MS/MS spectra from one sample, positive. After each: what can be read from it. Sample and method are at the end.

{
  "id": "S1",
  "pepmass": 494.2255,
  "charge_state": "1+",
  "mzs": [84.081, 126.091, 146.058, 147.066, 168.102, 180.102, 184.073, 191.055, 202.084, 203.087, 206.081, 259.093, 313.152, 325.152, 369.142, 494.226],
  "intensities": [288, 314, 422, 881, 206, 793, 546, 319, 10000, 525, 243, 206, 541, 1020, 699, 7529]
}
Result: No confident match or formula. Observed at 3.8 min.

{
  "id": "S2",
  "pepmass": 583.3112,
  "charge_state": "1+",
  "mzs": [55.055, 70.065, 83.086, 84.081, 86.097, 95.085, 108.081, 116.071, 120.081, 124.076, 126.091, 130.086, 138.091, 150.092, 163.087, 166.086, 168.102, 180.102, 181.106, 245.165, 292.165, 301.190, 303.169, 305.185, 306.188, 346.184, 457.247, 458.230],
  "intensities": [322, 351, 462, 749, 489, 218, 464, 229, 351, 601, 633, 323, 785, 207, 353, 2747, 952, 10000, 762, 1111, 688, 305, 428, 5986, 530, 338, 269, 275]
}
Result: No annotation. Observed at 3.8 min.

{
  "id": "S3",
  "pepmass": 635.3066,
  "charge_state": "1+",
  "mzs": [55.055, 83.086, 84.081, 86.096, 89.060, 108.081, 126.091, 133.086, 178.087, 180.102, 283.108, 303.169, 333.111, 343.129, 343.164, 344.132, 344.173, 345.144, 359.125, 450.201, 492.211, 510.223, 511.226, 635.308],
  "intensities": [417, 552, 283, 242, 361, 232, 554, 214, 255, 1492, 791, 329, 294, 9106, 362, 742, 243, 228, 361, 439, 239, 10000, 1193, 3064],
  "label": ["C4H7+", "C6H11+", "", "", "", "", "C7H12NO+", "", "", "C10H14NO2+", "C16H15N2O3+", "", "", "C18H19N2O5+", "", "", "", "", "", "C25H28N3O5+", "", "C27H32N3O7+", "", "C34H43N4O8+ (precursor)"]
}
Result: Likely formula C34H42N4O8 ([M+H]+, ion C34H43N4O8+). Class: Tetrapyrroles and derivatives. (p = 0.97). Observed at 3.8 min.

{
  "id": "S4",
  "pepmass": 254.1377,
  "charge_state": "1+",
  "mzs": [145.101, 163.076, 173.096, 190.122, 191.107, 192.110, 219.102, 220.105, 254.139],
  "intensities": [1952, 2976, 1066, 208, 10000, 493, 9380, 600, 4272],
  "label": ["C11H13+", "C10H11O2+ loss of C3H9NO2", "C12H13O+ loss of CH7NO3", "", "C12H15O2+ loss of CH5NO2", "", "C13H15O3+ loss of H2O + NH3", "", "C13H20NO4+ (precursor)"]
}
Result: C13H16O4, seen as [M+NH4]+; assigned to Ibuprofen carboxy acid, CC(Cc1ccc(C(C)C(=O)O)cc1)C(=O)O. Class: Phenylpropanoic acids. (p = 0.92). Observed at 3.8 min.
Possible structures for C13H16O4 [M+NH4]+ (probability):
- 92% Ibuprofen carboxy acid, CC(Cc1ccc(C(C)C(=O)O)cc1)C(=O)O
- 8% other

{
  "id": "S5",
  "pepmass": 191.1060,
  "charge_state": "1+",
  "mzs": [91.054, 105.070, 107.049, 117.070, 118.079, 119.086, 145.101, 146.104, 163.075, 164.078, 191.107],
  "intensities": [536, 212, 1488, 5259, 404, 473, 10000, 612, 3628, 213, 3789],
  "label": ["C7H7+", "", "C7H7O+ loss of C5H8O", "C9H9+ loss of C3H6O2", "", "C9H11+ loss of C3H4O2", "C11H13+ loss of CH2O2", "", "C10H11O2+ loss of C2H4", "", "C12H15O2+ (precursor)"]
}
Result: Ion formula C12H15O2+; adduct and structure open. May be an in-source fragment. (p = 1.00) Possibly an in-source product of S4. Observed at 3.8 min.

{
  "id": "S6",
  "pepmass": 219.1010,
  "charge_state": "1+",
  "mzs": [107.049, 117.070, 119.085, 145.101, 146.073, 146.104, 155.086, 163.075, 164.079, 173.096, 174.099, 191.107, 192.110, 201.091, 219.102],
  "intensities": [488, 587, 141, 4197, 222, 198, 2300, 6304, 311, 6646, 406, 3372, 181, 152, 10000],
  "label": ["C7H7O+", "C9H9+", "", "C11H13+ loss of C2H2O3", "", "", "C12H11+ loss of CH2O2 + H2O", "C10H11O2+ loss of C3H4O", "", "C12H13O+ loss of CH2O2", "", "C12H15O2+ loss of CO", "", "", "C13H15O3+ (precursor)"]
}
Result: Ion formula C13H15O3+; adduct and structure open. (p = 1.00) Co-elutes with S4, which gives this ion as a fragment: possibly formed in the source. Observed at 3.8 min.

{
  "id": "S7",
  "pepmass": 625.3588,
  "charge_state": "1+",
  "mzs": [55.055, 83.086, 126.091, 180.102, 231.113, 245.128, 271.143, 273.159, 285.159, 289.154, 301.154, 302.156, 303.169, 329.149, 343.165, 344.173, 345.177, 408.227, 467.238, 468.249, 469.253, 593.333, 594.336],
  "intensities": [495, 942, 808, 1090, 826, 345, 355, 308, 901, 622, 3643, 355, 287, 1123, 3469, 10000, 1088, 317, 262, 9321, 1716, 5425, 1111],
  "label": ["C4H7+", "C6H11+", "C7H12NO+", "C10H14NO2+", "C13H15N2O2+", "", "", "", "C17H21N2O2+", "C16H21N2O3+", "C17H21N2O3+", "", "", "C18H21N2O4+", "C19H23N2O4+", "C19H24N2O4+•", "", "", "", "C26H34N3O5+", "", "C33H45N4O6+ loss of CH4O", ""]
}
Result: Likely formula C34H48N4O7 ([M+H]+, ion C34H49N4O7+). (p = 0.98). Observed at 3.8 min.

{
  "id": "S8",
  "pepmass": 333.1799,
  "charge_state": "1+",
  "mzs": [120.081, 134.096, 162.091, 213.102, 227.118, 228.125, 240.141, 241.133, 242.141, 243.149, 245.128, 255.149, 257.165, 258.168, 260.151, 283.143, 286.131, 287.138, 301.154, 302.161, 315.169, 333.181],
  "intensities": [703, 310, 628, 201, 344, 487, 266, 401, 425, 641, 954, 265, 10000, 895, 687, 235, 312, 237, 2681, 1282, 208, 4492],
  "label": ["C8H10N+", "", "C10H12NO+", "", "", "", "", "C15H17N2O+ loss of C3H8O3", "", "C15H19N2O+ loss of C3H6O3", "C14H17N2O2+ loss of C4H8O2", "", "C16H21N2O+ loss of C2H4O3", "", "", "", "", "", "C17H21N2O3+ loss of CH4O", "C17H22N2O3+•", "", "C18H25N2O4+ (precursor)"]
}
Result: Likely formula C18H24N2O4 ([M+H]+, ion C18H25N2O4+). (p = 0.98). Observed at 3.9 min.

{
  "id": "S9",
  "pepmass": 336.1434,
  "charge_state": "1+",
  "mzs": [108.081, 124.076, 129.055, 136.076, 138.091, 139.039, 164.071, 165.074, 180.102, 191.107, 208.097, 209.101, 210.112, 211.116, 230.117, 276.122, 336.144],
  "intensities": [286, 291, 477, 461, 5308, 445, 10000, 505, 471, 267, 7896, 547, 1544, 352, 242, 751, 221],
  "label": ["", "", "C6H9O3+", "C8H10NO+", "C8H12NO+", "C7H7O3+", "C9H10NO2+", "", "C10H14NO2+", "", "C11H14NO3+", "", "C11H16NO3+", "", "", "C15H18NO4+ loss of C2H4O2", "C17H22NO6+ (precursor)"]
}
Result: Ion formula C17H22NO6+; adduct and structure open. (p = 0.94). Observed at 4.0 min.

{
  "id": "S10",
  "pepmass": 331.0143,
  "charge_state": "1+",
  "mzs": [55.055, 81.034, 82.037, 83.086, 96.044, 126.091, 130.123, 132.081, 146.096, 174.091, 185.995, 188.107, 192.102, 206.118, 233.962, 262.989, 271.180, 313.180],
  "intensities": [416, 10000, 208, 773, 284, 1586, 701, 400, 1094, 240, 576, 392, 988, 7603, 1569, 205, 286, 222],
  "label": ["C4H7+", "C5H5O+", "", "", "", "", "", "C9H10N+", "C10H12N+", "", "C7H5ClNO3+", "", "", "", "C7H5ClNO4S+ loss of C5H7NO", "", "", ""]
}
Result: Likely formula C12H11ClN2O5S ([M+H]+, ion C12H12ClN2O5S+). Class: Benzene and substituted derivatives. (p = 0.98). Observed at 4.1 min.

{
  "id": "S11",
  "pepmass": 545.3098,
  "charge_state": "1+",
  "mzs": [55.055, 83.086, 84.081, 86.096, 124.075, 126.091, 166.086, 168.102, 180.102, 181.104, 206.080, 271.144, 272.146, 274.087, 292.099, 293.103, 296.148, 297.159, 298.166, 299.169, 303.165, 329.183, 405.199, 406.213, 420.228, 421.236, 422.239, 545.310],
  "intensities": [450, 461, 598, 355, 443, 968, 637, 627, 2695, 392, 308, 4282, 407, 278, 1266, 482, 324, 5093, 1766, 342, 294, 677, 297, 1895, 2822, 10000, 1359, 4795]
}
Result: No annotation. Observed at 4.1 min.

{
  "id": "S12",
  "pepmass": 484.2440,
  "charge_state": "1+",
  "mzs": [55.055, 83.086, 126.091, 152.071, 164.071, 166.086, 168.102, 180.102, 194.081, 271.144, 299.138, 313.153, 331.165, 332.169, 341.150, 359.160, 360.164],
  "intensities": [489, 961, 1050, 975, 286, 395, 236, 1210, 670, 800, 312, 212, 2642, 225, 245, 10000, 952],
  "label": ["C4H7+", "C6H11+", "C7H12NO+", "C8H10NO2+", "", "", "", "C10H14NO2+", "C10H12NO3+", "C16H19N2O2+", "", "", "C18H23N2O4+", "", "", "C19H23N2O5+", ""]
}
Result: Ion formula C26H34N3O6+; adduct and structure open. Class: Tetrapyrroles and derivatives. (p = 0.98). Observed at 4.1 min.

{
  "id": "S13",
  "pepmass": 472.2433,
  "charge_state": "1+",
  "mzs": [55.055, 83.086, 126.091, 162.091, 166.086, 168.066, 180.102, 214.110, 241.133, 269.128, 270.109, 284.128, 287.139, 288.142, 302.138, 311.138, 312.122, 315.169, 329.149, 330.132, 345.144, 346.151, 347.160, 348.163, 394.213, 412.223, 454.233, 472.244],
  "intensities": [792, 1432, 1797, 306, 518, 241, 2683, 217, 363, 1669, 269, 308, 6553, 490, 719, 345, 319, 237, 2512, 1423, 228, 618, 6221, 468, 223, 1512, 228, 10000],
  "label": ["C4H7+", "C6H11+", "C7H12NO+", "C10H12NO+", "C9H12NO2+", "", "C10H14NO2+", "", "C15H17N2O+", "C16H17N2O2+", "C11H16N3O5+", "C17H18NO3+", "C16H19N2O3+", "", "C17H20NO4+", "C18H19N2O3+", "C18H18NO4+", "", "C18H21N2O4+", "C18H20NO5+", "", "", "C18H23N2O5+", "", "", "C23H30N3O4+ loss of C2H4O2", "", "C25H34N3O6+ (precursor)"]
}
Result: Likely formula C25H33N3O6 ([M+H]+, ion C25H34N3O6+). Class: Tetrapyrroles and derivatives. (p = 0.92). Observed at 4.1 min.

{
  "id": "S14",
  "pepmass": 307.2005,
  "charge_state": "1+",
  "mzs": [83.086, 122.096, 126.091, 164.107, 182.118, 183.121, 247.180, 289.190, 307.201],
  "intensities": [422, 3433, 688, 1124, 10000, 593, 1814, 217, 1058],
  "label": ["C6H11+", "C8H12N+", "C7H12NO+", "C10H14NO+", "C10H16NO2+", "", "C15H23N2O+ loss of C2H4O2", "", "C17H27N2O3+ (precursor)"]
}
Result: Ion formula probably C17H27N2O3+. (p = 0.51). Observed at 4.1 min.

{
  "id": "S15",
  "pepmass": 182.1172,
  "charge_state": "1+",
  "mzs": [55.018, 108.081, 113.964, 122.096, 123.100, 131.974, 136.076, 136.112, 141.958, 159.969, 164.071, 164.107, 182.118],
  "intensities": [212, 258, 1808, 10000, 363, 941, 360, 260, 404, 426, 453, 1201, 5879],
  "label": ["", "", "", "C8H12N+ loss of C2H4O2", "", "", "", "", "", "", "", "C10H14NO+ loss of H2O", "C10H16NO2+ (precursor)"]
}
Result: Likely formula C10H15NO2 ([M+H]+, ion C10H16NO2+). (p = 0.99). Observed at 4.1 min.
Possible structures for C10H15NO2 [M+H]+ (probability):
- 13% 3-(2,4,5-trimethyl-1H-pyrrol-3-yl)propanoic acid, Cc1[nH]c(C)c(CCC(=O)O)c1C
- 6% 3-(3,4,5-trimethyl-1H-pyrrol-2-yl)propanoic acid, Cc1[nH]c(CCC(=O)O)c(C)c1C
- 81% other

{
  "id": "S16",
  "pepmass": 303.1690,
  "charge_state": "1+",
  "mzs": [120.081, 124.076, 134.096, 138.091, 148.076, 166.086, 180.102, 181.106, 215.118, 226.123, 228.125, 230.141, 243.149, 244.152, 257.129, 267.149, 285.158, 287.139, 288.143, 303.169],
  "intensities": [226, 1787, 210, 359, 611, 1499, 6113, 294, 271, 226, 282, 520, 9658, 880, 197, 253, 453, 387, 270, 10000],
  "label": ["", "C7H10NO+", "", "", "C9H10NO+", "C9H12NO2+", "C10H14NO2+", "", "", "", "", "", "C15H19N2O+ loss of C2H4O2", "", "", "", "C17H21N2O2+ loss of H2O", "C16H19N2O3+ loss of CH4", "", "C17H23N2O3+ (precursor)"]
}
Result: Ion formula C17H23N2O3+; adduct and structure open. (p = 0.96). Observed at 4.1 min.

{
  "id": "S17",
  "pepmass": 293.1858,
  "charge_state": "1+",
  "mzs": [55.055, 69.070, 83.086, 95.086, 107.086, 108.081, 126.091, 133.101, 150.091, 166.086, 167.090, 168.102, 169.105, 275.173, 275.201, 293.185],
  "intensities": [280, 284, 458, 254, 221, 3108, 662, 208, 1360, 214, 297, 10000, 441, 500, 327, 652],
  "label": ["", "", "C6H11+", "", "", "C7H10N+", "C7H12NO+", "", "C9H12NO+", "", "", "C9H14NO2+", "", "", "", "C16H25N2O3+ (precursor)"]
}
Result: Ion formula C16H25N2O3+; adduct and structure open. (p = 0.98). Observed at 4.2 min.

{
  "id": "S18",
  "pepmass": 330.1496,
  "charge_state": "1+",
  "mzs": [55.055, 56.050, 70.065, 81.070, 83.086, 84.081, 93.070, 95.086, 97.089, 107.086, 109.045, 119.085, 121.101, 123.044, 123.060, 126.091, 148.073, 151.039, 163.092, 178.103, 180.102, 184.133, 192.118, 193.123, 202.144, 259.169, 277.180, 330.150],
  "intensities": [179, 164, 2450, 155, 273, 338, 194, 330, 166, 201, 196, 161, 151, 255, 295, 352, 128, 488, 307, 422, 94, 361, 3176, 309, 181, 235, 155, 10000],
  "label": ["", "C3H6N+", "C4H8N+", "", "", "C5H10N+", "", "", "", "", "C7H6F+", "", "", "C7H7O2+", "C8H8F+", "", "", "C8H7O3+", "C11H12F+", "C11H13FN+", "", "", "C12H15FN+", "", "", "", "", "C19H21FNO3+ (precursor)"]
}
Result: [M+H]+ of C19H20FNO3. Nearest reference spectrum Paroxetine, c12ccc(OCC3CNCCC3c3ccc(F)cc3)cc1OCO2; the fit is partial, so an isomer is as likely. Class: Organoheterocyclic compounds / Piperidines. Observed at 4.2 min.

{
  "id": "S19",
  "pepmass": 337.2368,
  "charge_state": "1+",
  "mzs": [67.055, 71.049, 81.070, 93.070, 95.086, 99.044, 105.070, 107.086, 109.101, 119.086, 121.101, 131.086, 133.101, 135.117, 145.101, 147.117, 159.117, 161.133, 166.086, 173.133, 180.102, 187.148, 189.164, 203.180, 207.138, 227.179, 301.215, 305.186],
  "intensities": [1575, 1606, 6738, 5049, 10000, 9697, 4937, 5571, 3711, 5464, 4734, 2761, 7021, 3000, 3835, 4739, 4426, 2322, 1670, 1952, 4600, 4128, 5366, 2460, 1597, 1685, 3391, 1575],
  "label": ["C5H7+", "C4H7O+", "C6H9+", "C7H9+", "C7H11+", "C5H7O2+", "C8H9+", "C8H11+", "C8H13+", "C9H11+", "C9H13+", "C10H11+", "C10H13+", "C10H15+", "C11H13+", "C11H15+", "C12H15+", "C12H17+", "", "C13H17+", "", "C14H19+", "C14H21+", "C15H23+", "C13H19O2+", "C17H23+", "C20H29O2+ loss of 2 H2O", ""]
}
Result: Ion formula C20H33O4+; adduct and structure open. (p = 1.00). Observed at 4.2 min.

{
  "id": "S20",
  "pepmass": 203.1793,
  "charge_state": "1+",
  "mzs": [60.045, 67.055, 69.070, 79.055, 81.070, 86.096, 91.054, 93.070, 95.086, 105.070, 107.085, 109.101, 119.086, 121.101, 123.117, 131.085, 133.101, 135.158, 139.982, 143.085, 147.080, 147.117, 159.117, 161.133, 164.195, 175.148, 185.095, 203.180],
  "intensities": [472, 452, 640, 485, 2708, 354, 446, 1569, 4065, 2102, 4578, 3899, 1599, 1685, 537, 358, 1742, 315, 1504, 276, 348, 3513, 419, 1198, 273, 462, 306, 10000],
  "label": ["", "C5H7+", "C5H9+", "C6H7+", "C6H9+", "", "C7H7+", "C7H9+", "C7H11+", "C8H9+ loss of C7H14", "C8H11+ loss of C7H12", "C8H13+ loss of C7H10", "C9H11+ loss of C6H12", "C9H13+ loss of C6H10", "C9H15+ loss of C6H8", "C10H11+ loss of C5H12", "C10H13+ loss of C5H10", "", "", "", "", "C11H15+ loss of C4H8", "C12H15+ loss of C3H8", "C12H17+ loss of C3H6", "", "C13H19+ loss of C2H4", "", "C15H23+ (precursor)"]
}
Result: Ion formula C15H23+; adduct and structure open. (p = 1.00) Possibly an in-source product of S19. Observed at 4.2 min.

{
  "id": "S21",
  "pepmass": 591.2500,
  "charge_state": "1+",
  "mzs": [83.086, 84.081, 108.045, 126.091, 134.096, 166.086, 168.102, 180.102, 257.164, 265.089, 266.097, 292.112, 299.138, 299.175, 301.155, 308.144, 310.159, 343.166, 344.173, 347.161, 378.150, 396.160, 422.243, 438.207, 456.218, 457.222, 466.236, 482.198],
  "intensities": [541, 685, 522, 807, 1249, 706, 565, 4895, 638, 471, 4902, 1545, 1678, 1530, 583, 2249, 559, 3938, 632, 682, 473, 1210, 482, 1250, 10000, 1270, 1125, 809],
  "label": ["C6H11+", "C5H10N+", "", "C7H12NO+", "C9H12N+", "C9H12NO2+", "", "", "C16H21N2O+", "", "", "", "", "", "", "", "", "", "", "", "", "", "", "", "", "", "", ""]
}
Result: Likely formula C33H35FN2O7 ([M+H]+, ion C33H36FN2O7+). Class: Pyrroles. (p = 0.94). Observed at 4.2 min.

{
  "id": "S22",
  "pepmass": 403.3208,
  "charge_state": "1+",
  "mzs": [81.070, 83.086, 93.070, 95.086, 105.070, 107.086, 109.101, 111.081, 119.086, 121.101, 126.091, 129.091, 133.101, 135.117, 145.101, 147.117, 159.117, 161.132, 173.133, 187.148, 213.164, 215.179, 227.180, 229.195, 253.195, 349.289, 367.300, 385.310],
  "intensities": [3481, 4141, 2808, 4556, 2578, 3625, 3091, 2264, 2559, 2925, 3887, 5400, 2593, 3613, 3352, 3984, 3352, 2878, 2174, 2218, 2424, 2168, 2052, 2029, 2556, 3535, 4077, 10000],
  "label": ["C6H9+", "C6H11+", "C7H9+", "C7H11+", "C8H9+", "C8H11+", "C8H13+", "C7H11O+", "C9H11+", "C9H13+", "", "C7H13O2+", "C10H13+", "C10H15+", "C11H13+", "C11H15+", "C12H15+", "C12H17+", "C13H17+", "C14H19+", "C16H21+", "C16H23+", "C17H23+", "C17H25+", "", "C26H37+ loss of 3 H2O", "C26H39O+ loss of 2 H2O", "C26H41O2+ loss of H2O"]
}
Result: Ion formula C26H43O3+; adduct and structure open. Class: Steroids and steroid derivatives. (p = 0.99). Observed at 4.2 min.

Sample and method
Species: Homo sapiens
Instrument: Q Exactive
Material: stool
Method: C18 RP UHPLC positive, Q Exactive
Treatment: stored dry (no buffer)
Dataset: Neurogerm Core buffer-stored samples.
